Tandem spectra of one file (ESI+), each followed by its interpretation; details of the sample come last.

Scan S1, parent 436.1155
436.115 16 precursor
390.074 24 C19H17ClNO6+ (loss of C2H6O)
362.079 8 C18H17ClNO5+ (loss of C3H6O2)
346.084 8 C18H17ClNO4+ (loss of C3H6O3)
332.068 17 C17H15ClNO4+
330.052 8 C17H13ClNO4+
318.052 21 C16H13ClNO4+
317.045 1
314.057 2
300.042 1
298.026 1
286.026 100 C15H9ClNO3+
280.060 1
258.031 19 C14H9ClNO2+
246.031 1
230.037 2
Likely formula C21H22ClNO7 ([M+H]+, ion C21H23ClNO7+). Likely class: Benzene and substituted derivatives. Retention 569 s.
Possible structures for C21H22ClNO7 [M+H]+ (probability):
- CCOC(=O)c1c(COCC(=O)OC)nc(C)c(C(=O)OC)c1-c1ccccc1Cl (in silico): 19%
- CCOC(=O)c1c(C)nc(COCC(=O)O)c(C(=O)OCC)c1-c1ccccc1Cl (in silico): 3%
- other: 78%

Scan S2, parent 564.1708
309.096 4 C15H17O7+
265.070 73 C13H13O6+
239.055 1
221.044 100 C11H9O5+
219.138 1
193.086 1
179.107 4
165.091 1
163.039 53 C9H7O3+
161.096 2
149.096 1
147.080 1
145.085 2
135.081 1
134.104 1
133.101 4 C10H13+
131.070 1
121.101 1
119.086 2
117.055 11 C5H9O3+
107.086 1
105.070 3
95.086 1
93.070 2
Likely formula C26H26O13 ([M+NH4]+, ion C26H30NO13+). Likely class: Carboxylic acids and derivatives. Retention 570 s.

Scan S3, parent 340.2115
323.184 5
305.175 100 C18H25O4+ (loss of H2O + NH3)
291.158 8 C17H23O4+ (loss of CH7NO)
287.164 10 C18H23O3+ (loss of 2 H2O + NH3)
273.148 4 C17H21O3+ (loss of CH9NO2)
265.143 57 C15H21O4+ (loss of C3H9NO)
263.164 4
259.133 4 C16H19O3+ (loss of C2H11NO2)
251.128 18 C14H19O4+ (loss of C4H11NO)
249.148 6 C15H21O3+ (loss of C3H9NO2)
245.153 8 C16H21O2+ (loss of C2H9NO3)
235.133 8 C14H19O3+
231.138 7 C15H19O2+
227.143 4
221.117 8 C13H17O3+
220.169 4
207.101 8 C12H15O3+
193.086 8 C11H13O3+
193.049 63
187.112 3
179.070 9 C10H11O3+
173.096 4
167.070 3
157.122 24 C9H17O2+
149.096 12 C10H13O+
139.112 11 C9H15O+
135.081 5 C9H11O+
121.101 5 C9H13+
121.065 3
117.055 97 C5H9O3+
111.117 14 C8H15+
107.049 7 C7H7O+
97.102 33 C7H13+
97.065 3
95.086 3
83.086 8 C6H11+
Likely formula C18H26O5 ([M+NH4]+, ion C18H30NO5+). Retention 571 s.

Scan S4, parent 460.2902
265.164 4
237.148 18 C14H21O3+
219.138 56 C14H19O2+
207.138 4
201.127 5 C14H17O+
191.143 16 C13H19O+
179.107 37 C11H15O2+
173.132 13 C13H17+
163.112 5 C11H15O+
161.132 4
161.096 50 C11H13O+
151.112 8 C10H15O+
149.096 6 C10H13O+
149.081 4
147.117 4
145.101 5 C11H13+
143.085 10 C11H11+
135.117 6 C10H15+
135.080 4
133.101 100 C10H13+
131.070 44 C6H11O3+
121.101 6 C9H13+
119.086 10 C9H11+
117.091 2
117.070 2
115.076 5 C6H11O2+
113.060 2
107.086 10 C8H11+
105.070 62 C8H9+
99.044 4
93.070 20 C7H9+
91.055 16 C7H7+
91.040 3
87.045 4 C4H7O2+
81.070 12 C6H9+
79.055 3
Likely formula C23H38O8 ([M+NH4]+, ion C23H42NO8+). Retention 571 s.

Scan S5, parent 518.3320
323.206 18 C15H31O7+
307.107 7
281.128 7
237.148 11 C14H21O3+
219.137 6 C14H19O2+
207.122 12 C9H19O5+
188.070 7 C11H10NO2+
179.107 75 C11H15O2+
175.133 15 C9H19O3+
161.096 20 C11H13O+
151.112 82 C10H15O+
149.081 10 C6H13O4+
145.086 17 C7H13O3+
137.060 6 C8H9O2+
135.117 7 C10H15+
133.101 100 C10H13+
132.044 10
131.070 34 C6H11O3+
123.117 9 C9H15+
121.101 11 C9H13+
121.065 18 C8H9O+
119.086 9 C9H11+
117.091 42 C6H13O2+
117.055 18 C5H9O3+
113.060 17 C6H9O2+
109.101 17 C8H13+
107.086 25 C8H11+
105.070 30 C8H9+
95.086 6 C7H11+
95.050 8 C6H7O+
93.070 52 C7H9+
91.055 19 C7H7+
91.039 9 C3H7O3+
87.045 9 C4H7O2+
81.070 10 C6H9+
79.055 6 C6H7+
Likely formula C26H44O9 ([M+NH4]+, ion C26H48NO9+). Retention 573 s.

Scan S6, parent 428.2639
393.227 61 C22H33O6+ (loss of H2O + NH3)
375.216 7
361.201 6 C21H29O5+ (loss of CH9NO2)
333.206 22 C20H29O4+ (loss of C2H9NO3)
329.175 4 C20H25O4+ (loss of C2H13NO3)
301.180 5 C19H25O3+
281.102 6
259.169 4
221.081 5 C12H13O4+
205.122 4 C13H17O2+
177.091 5 C11H13O2+
175.112 6 C12H15O+
164.115 4
163.112 8 C11H15O+
161.096 7 C11H13O+
161.081 6 C7H13O4+
157.122 13 C9H17O2+
149.096 8 C10H13O+
147.081 8 C10H11O+
147.044 4 C9H7O2+
139.112 10 C9H15O+
135.081 5 C9H11O+
133.065 5 C9H9O+
121.101 9 C9H13+
121.065 7 C8H9O+
119.086 5 C9H11+
117.055 100 C5H9O3+
113.096 9 C7H13O+
111.117 15 C8H15+
107.086 6 C8H11+
105.070 4 C8H9+
97.102 22 C7H13+
97.065 5 C6H9O+
95.086 7 C7H11+
93.070 5 C7H9+
81.071 5 C6H9+
Likely formula C22H34O7 ([M+NH4]+, ion C22H38NO7+). Retention 579 s.

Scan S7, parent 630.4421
233.174 2
189.112 3
175.133 3
175.097 1
161.081 5 C7H13O4+
145.086 38 C7H13O3+
143.107 1
131.070 100 C6H11O3+
117.091 9 C6H13O2+
117.055 45 C5H9O3+
115.076 4
103.039 1
101.096 1
101.060 2
99.081 2
97.065 1
87.045 6 C4H7O2+
81.071 1
Likely formula C30H60O12 ([M+NH4]+, ion C30H64NO12+). Retention 581 s.

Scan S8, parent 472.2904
455.264 3
437.254 15 C24H37O7+ (loss of H2O + NH3)
419.242 9 C24H35O6+ (loss of 2 H2O + NH3)
408.144 4
380.149 3
377.234 4
320.128 4
241.159 3
215.143 3
191.107 12 C12H15O2+
175.112 3
173.096 3
165.091 2
163.112 8 C11H15O+
163.075 3
161.096 4
161.081 8 C7H13O4+
159.080 3
149.096 4 C10H13O+
147.080 14 C10H11O+
145.065 4
139.112 3
135.080 5 C9H11O+
133.101 3
133.065 4
121.101 4
121.065 4
119.086 5 C9H11+
117.055 100 C5H9O3+
109.101 3
107.086 3
97.102 4
95.086 3
93.070 2
87.045 3
81.070 3
Likely formula C24H38O8 ([M+NH4]+, ion C24H42NO8+). Retention 585 s.

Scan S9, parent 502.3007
502.300 5 precursor
453.247 19
393.227 7 C22H33O6+
319.191 4
307.190 7 C18H27O4+
275.164 9 C17H23O3+
231.138 15 C15H19O2+
203.143 3
191.107 3
175.112 3
171.138 6 C10H19O2+
165.091 4
163.112 11 C11H15O+
161.096 6 C11H13O+
161.081 8 C7H13O4+
149.096 3
147.080 7 C10H11O+
147.044 17 C9H7O2+
145.101 5 C11H13+
143.107 52 C8H15O2+
139.112 4 C9H15O+
135.117 3
135.081 3
133.101 4
133.065 3
131.070 4
121.101 4 C9H13+
121.065 8 C8H9O+
119.086 3
117.055 100 C5H9O3+
111.081 16 C7H11O+
107.086 3
105.070 3
93.070 5 C7H9+
87.045 4 C4H7O2+
83.086 33 C6H11+
Likely formula C25H40O9 ([M+NH4]+, ion C25H44NO9+). Retention 590 s.

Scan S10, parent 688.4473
233.174 1
203.128 3
189.112 3
175.133 4 C9H19O3+
175.096 1
161.081 5 C7H13O4+
157.122 1
145.086 100 C7H13O3+
143.107 2
131.070 65 C6H11O3+
117.091 12 C6H13O2+
117.055 10 C5H9O3+
115.076 5 C6H11O2+
103.076 1
103.039 4
101.097 1
101.060 4 C5H9O2+
99.081 2
97.065 1
89.060 1
87.045 12 C4H7O2+
85.065 1
Likely formula C32H62O14 ([M+NH4]+, ion C32H66NO14+). Retention 591 s.

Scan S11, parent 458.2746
409.220 17
349.201 12 C20H29O5+
339.180 2
325.164 3
289.216 3
275.164 3
265.107 2
263.164 5 C16H23O3+
231.138 6 C15H19O2+
205.122 4 C13H17O2+
191.107 8 C12H15O2+
175.112 3
171.138 7 C10H19O2+
165.091 4
163.112 6 C11H15O+
161.096 6 C11H13O+
161.081 3
149.096 5 C10H13O+
147.080 9 C10H11O+
147.044 7 C9H7O2+
143.107 43 C8H15O2+
139.112 6 C9H15O+
135.080 4 C9H11O+
133.065 3
121.101 3
121.065 6 C8H9O+
119.086 4
119.049 3
117.055 100 C5H9O3+
111.081 13 C7H11O+
97.102 2
95.086 2
93.070 2
91.055 2
87.045 5 C4H7O2+
83.086 25 C6H11+
Likely formula C23H36O8 ([M+NH4]+, ion C23H40NO8+). Retention 593 s.

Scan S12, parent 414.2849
379.249 5 C22H35O5+ (loss of H2O + NH3)
365.195 22
309.169 7
305.175 22
295.154 9
281.138 19
255.118 3
231.138 5
205.122 4 C13H17O2+
191.107 14 C12H15O2+
177.091 5 C11H13O2+
175.112 6 C12H15O+
173.096 4
171.138 5 C10H19O2+
163.112 9 C11H15O+
161.096 9 C11H13O+
161.081 8 C7H13O4+
159.080 4
149.096 9 C10H13O+
147.080 20 C10H11O+
145.101 3
143.107 42 C8H15O2+
139.112 4 C9H15O+
137.096 4
135.080 7 C9H11O+
133.065 6 C9H9O+
121.101 4
121.065 11 C8H9O+
119.086 6 C9H11+
119.049 6 C8H7O+
117.055 100 C5H9O3+
111.081 13 C7H11O+
109.101 5 C8H13+
105.070 4
95.086 3
83.086 25 C6H11+
Likely formula C22H36O6 ([M+NH4]+, ion C22H40NO6+). Retention 596 s.

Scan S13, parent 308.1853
308.188 2 precursor
291.159 7 C17H23O4+ (loss of NH3)
277.143 8 C16H21O4+ (loss of CH5N)
276.167 2
259.133 12 C16H19O3+ (loss of CH7NO)
241.122 2
231.138 100 C15H19O2+ (loss of C2H7NO2)
227.107 10 C15H15O2+ (loss of C2H11NO2)
217.122 12 C14H17O2+ (loss of C3H9NO2)
199.112 24 C14H15O+
185.096 2
181.101 1
173.132 1
171.117 33 C13H15+
157.101 8 C12H13+
143.085 1
The ion is C17H26NO4+. Retention 598 s.

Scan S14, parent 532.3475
532.354 3 precursor
237.148 13 C14H21O3+
219.138 27 C14H19O2+
201.127 4 C14H17O+
191.143 17 C13H19O+
179.107 21 C11H15O2+
175.148 3
173.132 14 C13H17+
163.111 5 C11H15O+
161.132 4
161.096 30 C11H13O+
151.112 11 C10H15O+
149.096 8 C10H13O+
147.117 3
145.101 6 C11H13+
145.086 26 C7H13O3+
143.086 7 C11H11+
135.117 6 C10H15+
135.080 6 C9H11O+
133.101 100 C10H13+
131.086 5 C10H11+
123.117 3
121.101 7 C9H13+
119.086 14 C9H11+
117.091 3
115.076 3
109.101 3
107.086 11 C8H11+
105.070 46 C8H9+
95.086 3
95.050 3
93.070 17 C7H9+
91.055 14 C7H7+
87.045 6 C4H7O2+
81.070 9 C6H9+
79.055 3
Likely formula C27H46O9 ([M+NH4]+, ion C27H50NO9+). Retention 598 s.

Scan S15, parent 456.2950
456.298 2 precursor
439.270 5 C24H39O7+ (loss of NH3)
421.260 3
367.211 7 C20H31O6+ (loss of C4H11NO)
353.196 3
305.211 3
287.200 2
243.174 2
191.106 6 C12H15O2+
189.127 3
187.112 2
175.112 5 C12H15O+
173.096 3
165.091 3
163.112 4
161.096 4
161.081 5 C7H13O4+
159.080 2
149.096 3
147.080 8 C10H11O+
145.065 2
141.127 30 C9H17O+
135.080 4
133.101 2
133.065 4
123.117 12 C9H15+
121.101 2
121.065 4
119.086 3
117.055 100 C5H9O3+
109.101 2
107.086 3
95.086 3
87.045 4
83.086 3
81.070 3
Likely formula C24H38O7 ([M+NH4]+, ion C24H42NO7+). Retention 602 s.

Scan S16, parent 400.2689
383.245 11
351.216 15 C20H31O5+ (loss of CH7NO)
351.178 11
347.223 9
337.240 9
333.206 23 C20H29O4+ (loss of CH9NO2)
319.190 12 C19H27O4+ (loss of C2H11NO2)
315.195 16 C20H27O3+ (loss of CH11NO3)
305.211 40 C19H29O3+ (loss of C2H9NO3)
301.179 14 C19H25O3+ (loss of C2H13NO3)
291.195 11 C18H27O3+
287.200 25 C19H27O2+
283.169 11 C19H23O2+
277.215 10 C18H29O2+
273.185 36 C18H25O2+
255.174 18 C18H23O+
245.190 12
227.180 14
213.164 11 C16H21+
163.112 15 C11H15O+
161.096 9 C11H13O+
161.081 10 C7H13O4+
147.080 10 C10H11O+
145.101 100 C11H13+
143.086 9 C11H11+
135.117 17 C10H15+
133.101 11 C10H13+
121.101 17 C9H13+
119.086 10 C9H11+
117.055 98 C5H9O3+
109.101 13 C8H13+
107.086 15 C8H11+
105.070 9 C8H9+
95.086 17 C7H11+
93.070 13 C7H9+
81.071 11 C6H9+
Likely formula C21H34O6 ([M+NH4]+, ion C21H38NO6+). Retention 603 s.

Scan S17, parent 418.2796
383.221 2
369.208 3
341.175 2
309.148 2
281.212 5 C17H29O3+
225.147 3
209.190 4 C14H25O+
195.138 8 C12H19O2+
191.179 26 C14H23+
167.107 8 C10H15O2+
163.112 4
153.127 3
149.132 13 C11H17+
147.117 2
137.096 3
135.117 100 C10H15+
135.065 15 C5H11O4+
133.101 4 C10H13+
131.070 5 C6H11O3+
125.096 2
123.117 3
121.101 36 C9H13+
119.086 9 C9H11+
117.055 23 C5H9O3+
115.076 11 C6H11O2+
109.101 10 C8H13+
107.086 40 C8H11+
105.070 7 C8H9+
103.039 7 C4H7O3+
97.102 3
95.086 11 C7H11+
93.070 17 C7H9+
91.055 4 C7H7+
83.086 13 C6H11+
81.070 4
79.055 4
Likely formula C21H36O7 ([M+NH4]+, ion C21H40NO7+). Retention 607 s.

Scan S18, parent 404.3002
209.190 6 C14H25O+
191.179 26 C14H23+
179.091 38 C7H15O5+
167.143 2
161.081 1
153.127 21 C10H17O+
151.148 2
149.132 13 C11H17+
147.065 2
139.112 1
137.132 1
137.096 2
135.117 100 C10H15+
133.101 2
125.096 8 C8H13O+
123.117 4
121.101 26 C9H13+
119.086 7 C9H11+
119.071 3
117.055 81 C5H9O3+
111.081 4 C7H11O+
109.101 30 C8H13+
107.086 34 C8H11+
105.070 3
103.039 2
97.102 3
97.065 11 C6H9O+
95.086 44 C7H11+
93.070 16 C7H9+
91.055 3
89.060 2
87.045 4
83.086 14 C6H11+
83.050 1
81.070 5 C6H9+
79.055 3
Likely formula C21H38O6 ([M+NH4]+, ion C21H42NO6+). Retention 612 s.

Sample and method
Source given for the study: environmental samples
MS platform: Q Exactive
Preparation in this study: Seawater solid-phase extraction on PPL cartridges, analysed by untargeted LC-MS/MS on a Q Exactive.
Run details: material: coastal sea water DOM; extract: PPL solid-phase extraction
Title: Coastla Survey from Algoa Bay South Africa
